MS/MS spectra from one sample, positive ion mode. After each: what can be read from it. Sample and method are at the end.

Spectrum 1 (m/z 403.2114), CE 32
69.0700 = 23% (C5H9+); 81.0699 = 14% (C6H9+); 97.0648 = 6% (C6H9O+); 99.0805 = 8% (C6H11O+); 111.0808 = 6% (C7H11O+); 161.0598 = 5% (C10H9O2+); 181.1019 = 7% (C14H13+); 185.0593 = 9% (C12H9O2+); 187.0755 = 16% (C12H11O2+); 197.0961 = 7% (C14H13O+); 199.0752 = 6% (C13H11O2+); 223.1122 = 6% (C16H15O+); 225.1331 = 12% (C9H21O6+); 227.1076 = 7% (C15H15O2+); 237.1360 = 7%; 239.1060 = 6% (C16H15O2+); 241.1232 = 9% (C16H17O2+); 251.1065 = 5%; 253.1227 = 22% (C17H17O2+); 255.1391 = 6% (C17H19O2+); 257.1191 = 6%; 265.1215 = 16%; 269.1166 = 16% (C17H17O3+); 271.1323 = 18% (C17H19O3+); 283.1331 = 59% (C18H19O3+); 303.1756 = 8% (C22H23O+); 321.1848 = 20% (C22H25O2+ (loss of CH6O4)); 331.1700 = 7% (C23H23O2+ (loss of H8O4)); 339.1955 = 15% (C22H27O3+ (loss of CH2O2 + H2O)); 349.1799 = 51% (C23H25O3+ (loss of 3 H2O)); 357.2027 = 5%; 367.1906 = 100% (C23H27O4+ (loss of 2 H2O)); 371.1529 = 85%; 385.2028 = 56%; 389.1629 = 88%; 403.2103 = 33% (precursor)
Assignment: Composition C23H31O6+; not identified further. (p = 0.97). tR 633 s.

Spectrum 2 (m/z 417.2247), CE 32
379.1899 = 2%; 397.1959 = 3%; 399.2150 = 5% (C22H32NaO5+ (loss of H2O)); 417.2249 = 100% (precursor)
Assignment: Likely formula C22H34O6 ([M+Na]+, ion C22H34NaO6+). (p = 0.97). tR 636 s.

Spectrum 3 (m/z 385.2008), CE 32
69.0701 = 36% (C5H9+); 81.0700 = 19% (C6H9+); 97.0651 = 9% (C6H9O+); 99.0805 = 10% (C6H11O+); 149.0603 = 8% (C9H9O2+); 181.0997 = 10%; 185.0607 = 12% (C12H9O2+); 187.0757 = 23% (C12H11O2+); 195.1177 = 8% (C15H15+); 197.0970 = 9% (C14H13O+); 199.0754 = 8% (C13H11O2+); 207.1185 = 8%; 209.0969 = 9% (C15H13O+); 223.1107 = 9%; 225.0837 = 10%; 225.1333 = 14%; 227.1073 = 8% (C15H15O2+); 237.0814 = 11%; 237.1392 = 9%; 241.1234 = 14% (C16H17O2+); 243.1470 = 10%; 251.1034 = 9%; 253.1221 = 32% (C17H17O2+); 255.1416 = 8%; 265.1214 = 22%; 269.1158 = 23%; 271.1330 = 26% (C17H19O3+); 283.1329 = 90% (C18H19O3+); 303.1760 = 10%; 321.1852 = 27% (C22H25O2+ (loss of CH2O2 + H2O)); 331.1691 = 13% (C23H23O2+ (loss of 3 H2O)); 339.1969 = 19% (C22H27O3+ (loss of CH2O2)); 349.1801 = 55% (C23H25O3+ (loss of 2 H2O)); 353.1730 = 24%; 367.1906 = 100% (C23H27O4+ (loss of H2O)); 385.2034 = 75% (precursor)
Assignment: Composition C23H29O5+; not identified further. (p = 0.96). tR 634 s.

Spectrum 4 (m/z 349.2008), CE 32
81.0700 = 3%; 105.0700 = 4%; 121.0650 = 4%; 129.0699 = 4% (C10H9+); 131.0853 = 5% (C10H11+); 133.0650 = 6% (C9H9O+); 143.0856 = 4%; 145.0648 = 3%; 145.1012 = 7% (C11H13+); 155.0856 = 4% (C12H11+); 157.1007 = 3%; 159.0805 = 3%; 159.1168 = 4%; 169.1009 = 7% (C13H13+); 171.1171 = 3%; 173.0966 = 15% (C12H13O+); 183.1170 = 3%; 185.0969 = 5% (C13H13O+); 187.1120 = 10% (C13H15O+); 197.0960 = 8%; 199.1122 = 4%; 201.1276 = 3%; 211.1117 = 5%; 215.1068 = 18% (C14H15O2+); 229.1227 = 4%; 233.1177 = 4%; 249.1655 = 5%; 259.1487 = 3%; 267.1751 = 8% (C19H23O+ (loss of CH6O4)); 277.1584 = 7% (C20H21O+ (loss of H8O4)); 285.1858 = 10% (C19H25O2+ (loss of CH2O2 + H2O)); 295.1696 = 25% (C20H23O2+ (loss of 3 H2O)); 303.1953 = 4% (C19H27O3+ (loss of CH2O2)); 313.1798 = 100% (C20H25O3+ (loss of 2 H2O)); 314.1844 = 3%; 331.1903 = 22% (C20H27O4+ (loss of H2O))
Assignment: Likely formula C20H28O5 ([M+H]+, ion C20H29O5+). (p = 0.78). tR 622 s.

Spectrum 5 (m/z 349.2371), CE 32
69.0701 = 8% (C5H9+); 81.0701 = 5% (C6H9+); 93.0701 = 7% (C7H9+); 95.0859 = 6% (C7H11+); 105.0696 = 5% (C8H9+); 117.0703 = 4% (C9H9+); 119.0853 = 5% (C9H11+); 125.0964 = 4% (C8H13O+); 131.0857 = 8% (C10H11+); 133.1011 = 4% (C10H13+); 143.0858 = 5% (C11H11+); 145.1014 = 8% (C11H13+); 147.1172 = 4% (C11H15+); 157.1015 = 8% (C12H13+); 159.0822 = 5%; 159.1177 = 30% (C12H15+); 161.0972 = 7%; 169.1008 = 7% (C13H13+); 171.1165 = 4% (C13H15+); 173.1334 = 6% (C13H17+); 177.1271 = 4%; 183.1167 = 6% (C14H15+); 185.1333 = 5% (C14H17+); 187.1124 = 11% (C13H15O+); 197.1328 = 4%; 201.1271 = 16% (C14H17O+); 205.1228 = 17% (C13H17O2+); 219.1392 = 4%; 253.1971 = 5%; 257.1488 = 4%; 271.2072 = 13%; 281.1895 = 16% (C20H25O+ (loss of CH8O3)); 289.2164 = 12% (C19H29O2+ (loss of C2H4O2)); 299.2005 = 82% (C20H27O2+ (loss of CH6O2)); 317.2111 = 100% (C20H29O3+ (loss of CH4O)); 331.1870 = 4%
Assignment: Composition C21H33O4+; not identified further. (p = 1.00). tR 638 s.

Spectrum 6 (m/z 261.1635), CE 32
81.0698 = 1% (C6H9+); 91.0543 = 1% (C7H7+); 93.0701 = 1% (C7H9+); 95.0855 = 1% (C7H11+); 105.0704 = 1% (C8H9+); 129.0704 = 1% (C10H9+); 131.0858 = 1% (C10H11+); 143.0862 = 1% (C11H11+); 145.1029 = 1%; 155.0852 = 1% (C12H11+); 167.0859 = 1% (C13H11+ (loss of C7H10)); 169.0993 = 1%; 179.0847 = 2%; 181.1017 = 1% (C14H13+ (loss of C6H8)); 183.1178 = 1% (C14H15+ (loss of C6H6)); 191.0849 = 2% (C15H11+ (loss of C5H10)); 193.1016 = 2% (C15H13+ (loss of C5H8)); 195.1183 = 1%; 203.0837 = 1%; 204.0939 = 2% (C16H12+•); 205.1013 = 12% (C16H13+ (loss of C4H8)); 206.1091 = 2% (C16H14+•); 207.1168 = 1% (C16H15+ (loss of C4H6)); 217.1008 = 1% (C17H13+ (loss of C3H8)); 218.1090 = 2% (C17H14+•); 219.1168 = 13% (C17H15+ (loss of C3H6)); 220.1245 = 2% (C17H16+•); 231.1179 = 1% (C18H15+ (loss of C2H6)); 232.1248 = 4% (C18H16+•); 233.1322 = 6% (C18H17+ (loss of C2H4)); 243.1336 = 1%; 246.1405 = 4% (C19H18+•); 259.1501 = 1%; 261.1647 = 100% (precursor)
Assignment: Composition C20H21+; not identified further. (p = 0.98). tR 623 s.

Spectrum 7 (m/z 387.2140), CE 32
55.9349 = 3%; 72.9369 = 6%; 91.0551 = 3%; 145.0649 = 6% (C10H9O+); 168.9945 = 3%; 194.9744 = 3%; 202.9772 = 5%; 203.0167 = 3%; 204.9967 = 11%; 207.0105 = 4%; 217.0347 = 4%; 219.0113 = 4%; 220.9896 = 6%; 225.7942 = 3%; 235.0035 = 3%; 237.0252 = 3%; 273.0596 = 4%; 277.0560 = 5%; 285.1451 = 24%; 291.0684 = 7%; 305.0543 = 3%; 317.1058 = 6%; 351.1147 = 3%; 355.1871 = 100% (C20H28NaO4+ (loss of CH4O)); 369.1245 = 32%; 373.1832 = 24%; 385.1089 = 3%; 387.2152 = 74% (precursor)
Assignment: Composition C21H32NaO5+; not identified further. Another ion of the same compound would help confirm this. (p = 0.96). tR 628 s.

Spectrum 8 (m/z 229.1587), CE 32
67.0545 = 2% (C5H7+); 81.0704 = 2% (C6H9+); 86.0970 = 2%; 91.0546 = 2% (C7H7+); 105.0704 = 4% (C8H9+); 116.0707 = 4%; 117.0700 = 35% (C9H9+); 119.0863 = 2% (C9H11+); 129.0703 = 3% (C10H9+); 131.0856 = 11% (C10H11+ (loss of C6H10O)); 133.0651 = 4% (C9H9O+ (loss of C7H12)); 133.1005 = 3% (C10H13+ (loss of C6H8O)); 143.0851 = 3% (C11H11+ (loss of C5H10O)); 145.0661 = 3%; 145.1016 = 8% (C11H13+ (loss of C5H8O)); 147.0811 = 3% (C10H11O+ (loss of C6H10)); 155.0849 = 3% (C12H11+ (loss of C4H10O)); 157.1020 = 2% (C12H13+ (loss of C4H8O)); 159.0809 = 35% (C11H11O+ (loss of C5H10)); 159.1168 = 4% (C12H15+ (loss of C4H6O)); 161.0960 = 3% (C11H13O+ (loss of C5H8)); 169.1011 = 5% (C13H13+ (loss of C3H8O)); 171.0816 = 2% (C12H11O+ (loss of C4H10)); 172.0890 = 2%; 173.0973 = 8%; 173.1335 = 3% (C13H17+ (loss of C3H4O)); 183.1172 = 5% (C14H15+ (loss of C2H6O)); 185.0972 = 2% (C13H13O+ (loss of C3H8)); 185.1339 = 3%; 187.1126 = 5% (C13H15O+ (loss of C3H6)); 187.1496 = 5%; 193.1007 = 3%; 201.1277 = 2% (C14H17O+ (loss of C2H4)); 211.1071 = 4%; 211.1507 = 6%; 229.1602 = 100% (precursor)
Assignment: Composition C16H21O+; not identified further. (p = 0.99). tR 637 s.

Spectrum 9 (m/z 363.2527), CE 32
67.0541 = 15% (C5H7+); 69.0698 = 25% (C5H9+); 79.0539 = 14% (C6H7+); 81.0700 = 40% (C6H9+); 85.0650 = 27% (C5H9O+); 91.0540 = 18% (C7H7+); 93.0701 = 22% (C7H9+); 95.0859 = 27% (C7H11+); 99.0808 = 26% (C6H11O+); 105.0702 = 20% (C8H9+); 111.0805 = 22% (C7H11O+); 117.0702 = 17% (C9H9+); 119.0857 = 27% (C9H11+); 121.1012 = 14% (C9H13+); 129.0699 = 21%; 131.0857 = 46% (C10H11+); 133.1019 = 20% (C10H13+); 143.0866 = 18% (C11H11+); 145.1012 = 30% (C11H13+); 147.1170 = 15% (C11H15+); 157.1004 = 18% (C12H13+); 159.1163 = 20% (C12H15+); 171.1168 = 30% (C13H15+); 173.1328 = 13% (C13H17+); 183.1165 = 15% (C14H15+); 185.1323 = 23% (C14H17+); 197.1326 = 14% (C15H17+); 211.1467 = 15%; 215.1444 = 19%; 233.1550 = 22%; 247.1718 = 21%; 287.2007 = 15%; 309.2204 = 35% (C22H29O+ (loss of 3 H2O)); 327.2320 = 100% (C22H31O2+ (loss of 2 H2O)); 345.2432 = 90% (C22H33O3+ (loss of H2O)); 363.2524 = 51% (precursor)
Assignment: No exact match. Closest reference: Alfaxalone, CC(=O)C1CCC2C3CCC4CC(O)CCC4(C)C3C(=O)CC12C ([M+H]+ 333.2424), shifted by +30.0106 (+CH2O). Likely C22H34O4, observed as [M+H]+. Treat the relationship as a lead only. tR 630 s.

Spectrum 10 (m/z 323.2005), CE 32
79.0546 = 3% (C6H7+); 81.0698 = 4% (C6H9+); 91.0543 = 4% (C7H7+); 93.0703 = 4% (C7H9+); 95.0853 = 4% (C7H11+); 105.0697 = 5% (C8H9+); 117.0704 = 4% (C9H9+); 129.0702 = 3% (C10H9+); 131.0856 = 4% (C10H11+); 133.0646 = 3% (C9H9O+); 135.0809 = 4% (C9H11O+); 143.0866 = 4% (C11H11+); 145.1018 = 3% (C11H13+); 155.0861 = 4% (C12H11+); 157.1017 = 3% (C12H13+); 167.0862 = 3% (C13H11+); 169.1014 = 4% (C13H13+); 171.0804 = 3% (C12H11O+); 171.1170 = 3% (C13H15+); 181.1000 = 4%; 183.1171 = 4% (C14H15+); 195.1170 = 4% (C15H15+); 207.1183 = 4%; 208.8840 = 6%; 209.1335 = 4% (C16H17+); 211.1120 = 5% (C15H15O+); 213.1274 = 7% (C15H17O+); 218.8675 = 4%; 221.1332 = 4% (C17H17+); 225.1278 = 3% (C16H17O+ (loss of C6H10O)); 239.1431 = 3% (C17H19O+ (loss of C5H8O)); 263.1815 = 3%; 287.1800 = 3% (C22H23+ (loss of 2 H2O)); 305.1904 = 20% (C22H25O+ (loss of H2O)); 308.9351 = 4%; 323.2002 = 100% (precursor)
Assignment: Composition C22H27O2+; not identified further. (p = 0.97). tR 635 s.

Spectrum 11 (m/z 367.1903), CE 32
69.0700 = 21% (C5H9+); 81.0699 = 6% (C6H9+); 93.0704 = 4% (C7H9+); 97.0646 = 7% (C6H9O+); 155.0855 = 4% (C12H11+); 181.0993 = 6%; 185.0590 = 6% (C12H9O2+); 187.0762 = 12% (C12H11O2+); 197.0955 = 6% (C14H13O+); 199.1127 = 4% (C14H15O+); 207.1172 = 5% (C16H15+); 209.0954 = 6% (C15H13O+); 211.1134 = 5%; 213.0525 = 5%; 223.1113 = 4% (C16H15O+); 225.0884 = 4%; 225.1306 = 9%; 227.1061 = 4% (C15H15O2+); 237.0897 = 5%; 237.1369 = 6%; 239.1048 = 5%; 241.1241 = 7%; 251.1009 = 5%; 253.1226 = 20% (C17H17O2+); 255.0986 = 5%; 255.1414 = 4%; 265.1229 = 14% (C18H17O2+); 269.1154 = 12%; 271.1322 = 12% (C17H19O3+ (loss of C6H8O)); 283.1328 = 37% (C18H19O3+ (loss of C5H8O)); 303.1755 = 7% (C22H23O+ (loss of CH2O2 + H2O)); 321.1864 = 14%; 331.1713 = 10%; 339.1955 = 7% (C22H27O3+ (loss of CO)); 349.1801 = 44% (C23H25O3+ (loss of H2O)); 367.1918 = 100% (precursor)
Assignment: Composition C23H27O4+; not identified further. (p = 0.99). tR 635 s.

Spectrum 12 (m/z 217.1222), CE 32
67.0545 = 1% (C5H7+); 83.0494 = 2% (C5H7O+); 85.0649 = 2% (C5H9O+); 91.0545 = 2% (C7H7+); 93.0705 = 2% (C7H9+); 97.0649 = 3% (C6H9O+); 99.0803 = 3% (C6H11O+); 105.0334 = 2% (C7H5O+); 105.0699 = 7% (C8H9+); 109.0651 = 3% (C7H9O+); 117.0700 = 5% (C9H9+); 121.0648 = 5% (C8H9O+ (loss of C6H8O)); 123.0808 = 3% (C8H11O+ (loss of C6H6O)); 129.0697 = 5% (C10H9+ (loss of C4H8O2)); 131.0865 = 2% (C10H11+ (loss of C4H6O2)); 133.0650 = 19% (C9H9O+ (loss of C5H8O)); 135.0812 = 2% (C9H11O+ (loss of C5H6O)); 143.0856 = 3% (C11H11+ (loss of C3H6O2)); 145.0645 = 4% (C10H9O+ (loss of C4H8O)); 145.1022 = 2% (C11H13+ (loss of C3H4O2)); 147.0806 = 6% (C10H11O+ (loss of C4H6O)); 155.0876 = 3%; 157.1013 = 20% (C12H13+ (loss of C2H4O2)); 159.0811 = 5% (C11H11O+ (loss of C3H6O)); 161.0614 = 1%; 166.0794 = 1%; 171.1161 = 8% (C13H15+ (loss of CH2O2)); 173.0972 = 2% (C12H13O+ (loss of C2H4O)); 175.0767 = 15%; 175.1132 = 16%; 181.1007 = 7% (C14H13+ (loss of 2 H2O)); 189.0225 = 2%; 189.1256 = 4%; 199.1119 = 25% (C14H15O+ (loss of H2O)); 202.9669 = 2%; 217.1233 = 100% (precursor)
Assignment: Composition C14H17O2+; not identified further. (p = 1.00). tR 625 s.

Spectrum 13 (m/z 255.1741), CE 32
67.0545 = 9% (C5H7+); 79.0544 = 8% (C6H7+); 91.0541 = 9% (C7H7+); 97.0647 = 8% (C6H9O+); 105.0702 = 11% (C8H9+); 117.0699 = 15% (C9H9+); 119.0856 = 8% (C9H11+); 129.0700 = 32% (C10H9+); 131.0855 = 15% (C10H11+); 141.0701 = 10% (C11H9+); 143.0857 = 38% (C11H11+); 145.0651 = 14% (C10H9O+); 145.1013 = 8% (C11H13+); 147.0803 = 15% (C10H11O+); 155.0854 = 15% (C12H11+); 157.1013 = 14% (C12H13+ (loss of C6H10O)); 159.0805 = 38% (C11H11O+ (loss of C7H12)); 161.0964 = 9% (C11H13O+ (loss of C7H10)); 167.0856 = 19% (C13H11+ (loss of C5H12O)); 169.1007 = 14% (C13H13+ (loss of C5H10O)); 171.0804 = 100% (C12H11O+ (loss of C6H12)); 171.1164 = 25% (C13H15+ (loss of C5H8O)); 173.0963 = 13% (C12H13O+ (loss of C6H10)); 181.1010 = 26% (C14H13+ (loss of C4H10O)); 185.0958 = 16% (C13H13O+ (loss of C5H10)); 185.1331 = 10% (C14H17+ (loss of C4H6O)); 193.1014 = 10% (C15H13+ (loss of C3H10O)); 195.1168 = 61% (C15H15+ (loss of C3H8O)); 197.1325 = 9% (C15H17+ (loss of C3H6O)); 199.1116 = 12% (C14H15O+ (loss of C4H8)); 209.1325 = 27% (C16H17+ (loss of C2H6O)); 211.1116 = 10% (C15H15O+ (loss of C3H8)); 213.1276 = 32% (C15H17O+ (loss of C3H6)); 219.1168 = 25%; 227.1435 = 13% (C16H19O+ (loss of C2H4)); 237.1234 = 77%
Assignment: Composition C18H23O+; not identified further. Another ion of the same compound would help confirm this. (p = 0.91). tR 624 s.

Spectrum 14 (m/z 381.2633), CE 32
67.0551 = 15% (C5H7+); 81.0700 = 50% (C6H9+); 84.9889 = 18%; 85.0657 = 27% (C5H9O+); 95.0856 = 48% (C7H11+); 97.0667 = 17%; 99.0806 = 51% (C6H11O+); 105.0697 = 28% (C8H9+); 111.0800 = 16% (C7H11O+); 119.0847 = 24% (C9H11+); 131.0853 = 43% (C10H11+); 133.1035 = 18%; 143.0870 = 31%; 145.1007 = 40% (C11H13+); 159.1167 = 20% (C12H15+); 171.1180 = 34%; 183.1177 = 20% (C14H15+); 185.1327 = 38% (C14H17+); 197.1328 = 25% (C15H17+); 209.1296 = 21%; 211.1517 = 21%; 283.2056 = 28% (C20H27O+ (loss of C2H10O4)); 302.8029 = 21%; 309.2205 = 33% (C22H29O+ (loss of H8O4)); 327.2330 = 100% (C22H31O2+ (loss of 3 H2O)); 345.2397 = 83%
Assignment: Composition C22H37O5+; not identified further. (p = 0.99). tR 631 s.

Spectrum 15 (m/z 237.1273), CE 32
67.0544 = 2% (C5H7+); 73.0468 = 2%; 91.0552 = 1% (C7H7+); 117.0700 = 2% (C9H9+); 129.0696 = 3% (C10H9+); 141.0702 = 2% (C11H9+ (loss of C6H8O)); 143.0856 = 2% (C11H11+ (loss of C6H6O)); 153.0704 = 2% (C12H9+ (loss of C5H8O)); 155.0857 = 4% (C12H11+ (loss of C5H6O)); 157.1009 = 1%; 165.0701 = 3% (C13H9+ (loss of C4H8O)); 166.0774 = 2%; 167.0856 = 9% (C13H11+ (loss of C4H6O)); 168.0936 = 1%; 169.1010 = 3% (C13H13+ (loss of C4H4O)); 171.0801 = 3% (C12H11O+ (loss of C5H6)); 179.0847 = 3% (C14H11+ (loss of C3H6O)); 180.0932 = 3%; 181.1010 = 16% (C14H13+ (loss of C3H4O)); 191.0860 = 2% (C15H11+ (loss of C2H6O)); 193.1013 = 6% (C15H13+ (loss of C2H4O)); 194.1088 = 3%; 195.0804 = 3% (C14H11O+ (loss of C3H6)); 195.1168 = 34% (C15H15+ (loss of C2H2O)); 204.0936 = 4% (C16H12+•); 207.0699 = 2%; 207.1170 = 2% (C16H15+ (loss of CH2O)); 208.0871 = 1%; 208.1249 = 3%; 209.0943 = 3%; 209.1326 = 11% (C16H17+ (loss of CO)); 219.1168 = 15% (C17H15+ (loss of H2O)); 222.0987 = 2%; 222.1473 = 1%; 223.0638 = 10%; 237.1268 = 100% (precursor)
Assignment: Composition C17H17O+; not identified further. (p = 0.93). tR 623 s.

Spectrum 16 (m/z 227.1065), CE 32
91.0540 = 2% (C7H7+); 93.0702 = 2% (C7H9+); 105.0695 = 2% (C8H9+); 117.0703 = 2% (C9H9+); 119.0858 = 2% (C9H11+); 121.0647 = 2% (C8H9O+); 129.0704 = 6% (C10H9+ (loss of C5H6O2)); 131.0856 = 3% (C10H11+ (loss of C5H4O2)); 133.0649 = 3% (C9H9O+ (loss of C6H6O)); 141.0702 = 2% (C11H9+ (loss of C4H6O2)); 143.0498 = 2% (C10H7O+ (loss of C5H8O)); 143.0857 = 12% (C11H11+ (loss of C4H4O2)); 145.0653 = 5% (C10H9O+ (loss of C5H6O)); 145.1007 = 2% (C11H13+ (loss of C4H2O2)); 155.0858 = 3% (C12H11+ (loss of C3H4O2)); 157.0664 = 3%; 157.1017 = 12% (C12H13+ (loss of C3H2O2)); 159.0814 = 2% (C11H11O+ (loss of C4H4O)); 161.0599 = 2% (C10H9O2+ (loss of C5H6)); 165.0692 = 2% (C13H9+ (loss of C2H6O2)); 166.0781 = 2% (C13H10+•); 167.0857 = 8% (C13H11+ (loss of C2H4O2)); 169.1010 = 2% (C13H13+ (loss of C2H2O2)); 171.0810 = 5% (C12H11O+ (loss of C3H4O)); 171.1174 = 6% (C13H15+ (loss of C2O2)); 181.1009 = 11% (C14H13+ (loss of CH2O2)); 183.0810 = 5% (C13H11O+ (loss of C2H4O)); 183.1176 = 4% (C14H15+ (loss of CO2)); 185.0966 = 20% (C13H13O+ (loss of C2H2O)); 185.1332 = 7%; 191.0854 = 4% (C15H11+ (loss of 2 H2O)); 199.1120 = 12% (C14H15O+ (loss of CO)); 199.1492 = 3%; 209.0962 = 18% (C15H13O+ (loss of H2O)); 209.1338 = 7%; 227.1064 = 100% (precursor)
Assignment: Composition C15H15O2+; not identified further. (p = 1.00). tR 624 s.

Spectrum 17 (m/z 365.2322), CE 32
81.0700 = 21% (C6H9+); 85.0287 = 27% (C4H5O2+); 85.0647 = 18% (C5H9O+); 93.0699 = 18% (C7H9+); 95.0857 = 17% (C7H11+); 105.0700 = 14% (C8H9+); 107.0856 = 18% (C8H11+); 119.0856 = 16% (C9H11+); 129.0703 = 16% (C10H9+); 131.0864 = 26% (C10H11+); 133.0655 = 14% (C9H9O+); 143.0862 = 16% (C11H11+); 145.1016 = 17% (C11H13+); 155.0857 = 15% (C12H11+); 157.1017 = 17% (C12H13+); 159.1183 = 17%; 169.1018 = 15% (C13H13+); 171.1168 = 15% (C13H15+); 173.0956 = 20% (C12H13O+); 185.0959 = 18% (C13H13O+); 185.1335 = 15% (C14H17+); 189.0916 = 25% (C12H13O2+); 195.1163 = 16% (C15H15+); 199.1114 = 16% (C14H15O+); 201.1280 = 18% (C14H17O+); 207.1026 = 14% (C12H15O3+); 213.1272 = 28%; 215.1065 = 15%; 231.1383 = 21% (C15H19O2+); 261.1692 = 14% (C13H25O5+); 279.1744 = 36% (C20H23O+ (loss of CH10O4)); 297.1850 = 100% (C20H25O2+ (loss of CH8O3)); 315.1960 = 91% (C20H27O3+ (loss of CH6O2)); 329.2112 = 18% (C21H29O3+ (loss of 2 H2O)); 333.2049 = 23%; 347.2189 = 15%
Assignment: Composition C21H33O5+; not identified further. (p = 0.99). tR 622 s.

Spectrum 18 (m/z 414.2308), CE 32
67.0543 = 3%; 81.0702 = 4%; 88.0396 = 7% (C3H6NO2+); 91.0542 = 4% (C7H7+); 93.0695 = 3%; 102.0372 = 8% (C4H8NS+); 105.0703 = 4% (C8H9+); 107.0852 = 3%; 117.0698 = 5% (C9H9+); 119.0861 = 7% (C9H11+); 131.0165 = 9% (C5H7O2S+); 131.0862 = 7% (C10H11+); 132.0115 = 10% (C4H6NO2S+); 133.1014 = 8% (C10H13+); 145.1017 = 6% (C11H13+); 147.1165 = 6% (C11H15+); 148.0429 = 55% (C5H10NO2S+); 159.1167 = 4%; 161.1325 = 3%; 165.0905 = 3%; 173.1322 = 3%; 183.1169 = 3%; 187.1116 = 5% (C13H15O+); 187.1489 = 4%; 203.1799 = 5% (C15H23+); 213.1635 = 3%; 229.1968 = 5%; 231.1741 = 15% (C16H23O+); 239.1787 = 3%; 249.1853 = 14% (C16H25O2+); 257.1902 = 11% (C18H25O+); 275.2008 = 100% (C18H27O2+); 307.1732 = 5% (C18H27O2S+); 309.1885 = 6% (C18H29O2S+); 396.2219 = 18% (C21H34NO4S+ (loss of H2O)); 414.2325 = 26% (precursor)
Assignment: Composition C21H36NO5S+; not identified further. (p = 0.99). tR 637 s.

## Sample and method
Organism: Homo sapiens
Mass spectrometer: Thermo Q Exactive HF-X Orbitrap
Study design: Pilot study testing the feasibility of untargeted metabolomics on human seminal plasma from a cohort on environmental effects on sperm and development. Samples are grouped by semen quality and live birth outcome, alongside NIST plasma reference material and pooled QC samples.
Material: seminal plasma
Clinical group: normal semen quality
Birth outcome: Live birth
Sample: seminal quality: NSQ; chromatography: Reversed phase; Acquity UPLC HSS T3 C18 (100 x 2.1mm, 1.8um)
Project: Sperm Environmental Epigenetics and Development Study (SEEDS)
